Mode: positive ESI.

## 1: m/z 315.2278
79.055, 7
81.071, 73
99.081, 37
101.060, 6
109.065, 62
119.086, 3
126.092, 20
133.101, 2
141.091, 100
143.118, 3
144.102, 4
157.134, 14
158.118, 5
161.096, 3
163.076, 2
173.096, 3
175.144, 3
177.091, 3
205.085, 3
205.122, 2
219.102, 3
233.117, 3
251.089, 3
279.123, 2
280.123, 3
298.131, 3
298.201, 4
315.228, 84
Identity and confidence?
The ion is C16H31N2O4+. RT 3.9 min.
Peaks: m/z 315.228 C16H31N2O4+ (precursor) | m/z 158.118 C8H16NO2+ | m/z 157.134 C8H17N2O+ | m/z 141.091 C8H13O2+ | m/z 126.092 C7H12NO+ | m/z 109.065 C7H9O+ | m/z 101.060 C5H9O2+ | m/z 99.081 C6H11O+ | m/z 81.071 C6H9+ | m/z 79.055 C6H7+

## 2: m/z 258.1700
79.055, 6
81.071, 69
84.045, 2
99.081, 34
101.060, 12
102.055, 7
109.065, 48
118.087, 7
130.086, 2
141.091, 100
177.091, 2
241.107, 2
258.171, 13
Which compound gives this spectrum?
The ion is C13H24NO4+. RT 3.9 min.
Peaks: m/z 258.171 C13H24NO4+ (precursor) | m/z 141.091 C8H13O2+ | m/z 118.087 C5H12NO2+ | m/z 109.065 C7H9O+ | m/z 102.055 C4H8NO2+ | m/z 101.060 C5H9O2+ | m/z 99.081 C6H11O+ | m/z 81.071 C6H9+ | m/z 79.055 C6H7+

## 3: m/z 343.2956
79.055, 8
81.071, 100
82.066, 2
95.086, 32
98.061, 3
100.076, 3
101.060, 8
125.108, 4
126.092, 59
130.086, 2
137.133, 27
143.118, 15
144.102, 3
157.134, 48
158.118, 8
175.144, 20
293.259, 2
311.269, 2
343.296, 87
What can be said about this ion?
The ion is C19H39N2O3+. RT 4.3 min.
Peaks: m/z 343.296 C19H39N2O3+ (precursor) | m/z 175.144 C8H19N2O2+ | m/z 158.118 C8H16NO2+ | m/z 157.134 C8H17N2O+ | m/z 143.118 C7H15N2O+ | m/z 137.133 C10H17+ | m/z 126.092 C7H12NO+ | m/z 125.108 C7H13N2+ | m/z 101.060 C5H9O2+ | m/z 95.086 C7H11+ | m/z 81.071 C6H9+ | m/z 79.055 C6H7+

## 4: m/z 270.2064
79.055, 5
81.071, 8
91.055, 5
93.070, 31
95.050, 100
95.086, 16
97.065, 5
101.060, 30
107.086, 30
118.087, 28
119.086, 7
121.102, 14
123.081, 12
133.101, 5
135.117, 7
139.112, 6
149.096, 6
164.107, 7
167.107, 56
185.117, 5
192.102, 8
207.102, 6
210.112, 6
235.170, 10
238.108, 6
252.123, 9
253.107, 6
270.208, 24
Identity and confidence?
The ion is C15H28NO3+. RT 4.6 min.
Peaks: m/z 270.208 C15H28NO3+ (precursor) | m/z 235.170 C15H23O2+ loss of H2O + NH3 | m/z 185.117 C10H17O3+ loss of C5H11N | m/z 167.107 C10H15O2+ | m/z 139.112 C9H15O+ | m/z 135.117 C10H15+ | m/z 133.101 C10H13+ | m/z 123.081 C8H11O+ | m/z 121.102 C9H13+ | m/z 119.086 C9H11+ | m/z 107.086 C8H11+ | m/z 101.060 C5H9O2+ | m/z 97.065 C6H9O+ | m/z 95.086 C7H11+ | m/z 95.050 C6H7O+ | m/z 93.070 C7H9+ | m/z 91.055 C7H7+ | m/z 81.071 C6H9+ | m/z 79.055 C6H7+

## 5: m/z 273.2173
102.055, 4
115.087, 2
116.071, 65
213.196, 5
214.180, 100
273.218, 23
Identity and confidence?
C14H29N2O3+; most likely C14H28N2O3 as [M+H]+. No structure assigned. RT 4.8 min.
Peaks: m/z 273.218 C14H29N2O3+ (precursor) | m/z 214.180 C12H24NO2+ loss of C2H5NO | m/z 213.196 C12H25N2O+ loss of C2H4O2 | m/z 116.071 C5H10NO2+

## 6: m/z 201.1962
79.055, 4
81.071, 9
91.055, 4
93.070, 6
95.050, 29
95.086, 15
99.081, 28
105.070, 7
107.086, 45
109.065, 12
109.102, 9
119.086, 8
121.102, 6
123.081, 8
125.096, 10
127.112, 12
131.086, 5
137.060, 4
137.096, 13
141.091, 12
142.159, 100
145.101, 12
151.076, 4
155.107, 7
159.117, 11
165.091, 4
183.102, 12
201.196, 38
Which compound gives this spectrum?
C11H25N2O+; most likely C11H24N2O as [M+H]+. No structure assigned. RT 4.9 min.
Peaks: m/z 201.196 C11H25N2O+ (precursor) | m/z 142.159 C9H20N+ loss of C2H5NO | m/z 127.112 C8H15O+ loss of C3H10N2 | m/z 109.102 C8H13+ loss of C3H12N2O | m/z 109.065 C7H9O+ loss of C4H16N2 | m/z 107.086 C8H11+ loss of C3H14N2O | m/z 105.070 C8H9+ loss of C3H16N2O | m/z 99.081 C6H11O+ | m/z 95.086 C7H11+ | m/z 95.050 C6H7O+ | m/z 93.070 C7H9+ | m/z 81.071 C6H9+

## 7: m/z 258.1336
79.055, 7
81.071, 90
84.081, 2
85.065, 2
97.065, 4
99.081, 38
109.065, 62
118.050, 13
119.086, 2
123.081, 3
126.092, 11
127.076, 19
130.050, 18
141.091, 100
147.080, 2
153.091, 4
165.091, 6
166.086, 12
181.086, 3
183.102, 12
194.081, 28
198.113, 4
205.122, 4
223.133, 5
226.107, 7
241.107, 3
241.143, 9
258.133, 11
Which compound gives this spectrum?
The ion is C12H20NO5+. RT 5.3 min.
Peaks: m/z 258.133 C12H20NO5+ (precursor) | m/z 198.113 C10H16NO3+ loss of C2H4O2 | m/z 194.081 C10H12NO3+ loss of C2H8O2 | m/z 183.102 C10H15O3+ loss of C2H5NO2 | m/z 166.086 C9H12NO2+ loss of C3H8O3 | m/z 165.091 C10H13O2+ loss of C2H7NO3 | m/z 153.091 C9H13O2+ | m/z 141.091 C8H13O2+ | m/z 130.050 C5H8NO3+ | m/z 127.076 C7H11O2+ | m/z 126.092 C7H12NO+ | m/z 118.050 C4H8NO3+ | m/z 109.065 C7H9O+ | m/z 99.081 C6H11O+ | m/z 81.071 C6H9+ | m/z 79.055 C6H7+

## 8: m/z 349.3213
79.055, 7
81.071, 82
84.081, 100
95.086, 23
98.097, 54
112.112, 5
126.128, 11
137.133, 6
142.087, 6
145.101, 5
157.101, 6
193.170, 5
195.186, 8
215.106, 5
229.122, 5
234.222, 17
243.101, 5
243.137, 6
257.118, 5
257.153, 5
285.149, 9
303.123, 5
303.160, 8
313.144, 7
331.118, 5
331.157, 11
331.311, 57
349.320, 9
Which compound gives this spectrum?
C22H41N2O+; most likely C22H40N2O as [M+H]+. No structure assigned. RT 5.4 min.
Peaks: m/z 349.320 C22H41N2O+ (precursor) | m/z 331.311 C22H39N2+ loss of H2O | m/z 234.222 C16H28N+ | m/z 195.186 C12H23N2+ | m/z 193.170 C12H21N2+ | m/z 157.101 C12H13+ | m/z 137.133 C10H17+ | m/z 126.128 C8H16N+ | m/z 112.112 C7H14N+ | m/z 98.097 C6H12N+ | m/z 95.086 C7H11+ | m/z 84.081 C5H10N+ | m/z 81.071 C6H9+ | m/z 79.055 C6H7+

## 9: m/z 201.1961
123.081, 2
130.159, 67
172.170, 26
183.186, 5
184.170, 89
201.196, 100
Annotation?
C11H25N2O+; most likely C11H24N2O as [M+H]+. No structure assigned. Class: Carboxylic acids and derivatives. RT 5.8 min.
Peaks: m/z 201.196 C11H25N2O+ (precursor) | m/z 184.170 C11H22NO+ loss of NH3 | m/z 183.186 C11H23N2+ loss of H2O | m/z 172.170 C10H22NO+ loss of CH3N | m/z 130.159 C8H20N+ loss of C3H5NO
Structure candidates for C11H24N2O [M+H]+, most likely first: 3-amino-N-octylpropanamide, CCCCCCCCNC(=O)CCN: 0.46 | not listed: 0.54

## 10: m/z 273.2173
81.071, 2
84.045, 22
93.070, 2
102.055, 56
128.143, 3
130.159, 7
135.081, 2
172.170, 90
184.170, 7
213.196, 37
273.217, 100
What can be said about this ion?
C14H29N2O3+; most likely C14H28N2O3 as [M+H]+. No structure assigned. Class: Carboxylic acids and derivatives. RT 6.0 min.
Peaks: m/z 273.217 C14H29N2O3+ (precursor) | m/z 213.196 C12H25N2O+ loss of C2H4O2 | m/z 184.170 C11H22NO+ loss of C3H7NO2 | m/z 172.170 C10H22NO+ | m/z 130.159 C8H20N+ | m/z 102.055 C4H8NO2+ | m/z 84.045 C4H6NO+
Structure candidates for C14H28N2O3 [M+H]+, most likely first: CCCCCCCCNC(=O)CCNCCC(=O)O (in silico): 0.17 | not listed: 0.83

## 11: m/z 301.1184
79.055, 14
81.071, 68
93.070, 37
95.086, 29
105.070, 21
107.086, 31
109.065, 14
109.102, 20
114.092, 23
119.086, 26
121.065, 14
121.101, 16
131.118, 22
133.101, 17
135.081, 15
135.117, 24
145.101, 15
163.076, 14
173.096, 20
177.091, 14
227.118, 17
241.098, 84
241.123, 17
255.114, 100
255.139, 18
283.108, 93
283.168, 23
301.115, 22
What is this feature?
Formula C16H16N2O4 ([M+H]+), rings plus double bonds: 10. No structure assigned. RT 6.0 min.
Peaks: m/z 283.108 C16H15N2O3+ loss of H2O | m/z 255.114 C15H15N2O2+ loss of CH2O2 | m/z 241.098 C14H13N2O2+ loss of C2H4O2 | m/z 227.118 C14H15N2O+ loss of C2H2O3 | m/z 177.091 C11H13O2+ | m/z 173.096 C12H13O+ | m/z 163.076 C10H11O2+ | m/z 135.081 C9H11O+ | m/z 133.101 C10H13+ | m/z 121.101 C9H13+ | m/z 121.065 C8H9O+ | m/z 119.086 C9H11+ | m/z 114.092 C6H12NO+ | m/z 109.102 C8H13+ | m/z 109.065 C7H9O+ | m/z 107.086 C8H11+ | m/z 105.070 C8H9+ | m/z 95.086 C7H11+ | m/z 93.070 C7H9+ | m/z 81.071 C6H9+ | m/z 79.055 C6H7+

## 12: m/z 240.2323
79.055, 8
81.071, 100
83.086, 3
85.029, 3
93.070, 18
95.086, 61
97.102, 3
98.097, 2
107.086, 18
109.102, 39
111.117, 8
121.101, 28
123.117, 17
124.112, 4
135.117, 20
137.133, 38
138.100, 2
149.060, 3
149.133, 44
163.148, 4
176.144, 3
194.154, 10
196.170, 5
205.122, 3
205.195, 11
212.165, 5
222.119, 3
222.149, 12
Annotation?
C15H30NO+; most likely C15H26O as [M+NH4]+. No structure assigned. RT 6.2 min.
Peaks: m/z 205.195 C15H25+ loss of H2O + NH3 | m/z 196.170 C12H22NO+ loss of C3H8 | m/z 137.133 C10H17+ | m/z 123.117 C9H15+ | m/z 121.101 C9H13+ | m/z 111.117 C8H15+ | m/z 109.102 C8H13+ | m/z 107.086 C8H11+ | m/z 95.086 C7H11+ | m/z 93.070 C7H9+ | m/z 81.071 C6H9+ | m/z 79.055 C6H7+

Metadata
Source given for the study: environmental samples
Acquired on: Q Exactive
Preparation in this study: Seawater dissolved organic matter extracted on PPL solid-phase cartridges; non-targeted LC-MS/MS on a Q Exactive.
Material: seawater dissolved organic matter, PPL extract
Extract: PPL solid-phase extraction
Setting: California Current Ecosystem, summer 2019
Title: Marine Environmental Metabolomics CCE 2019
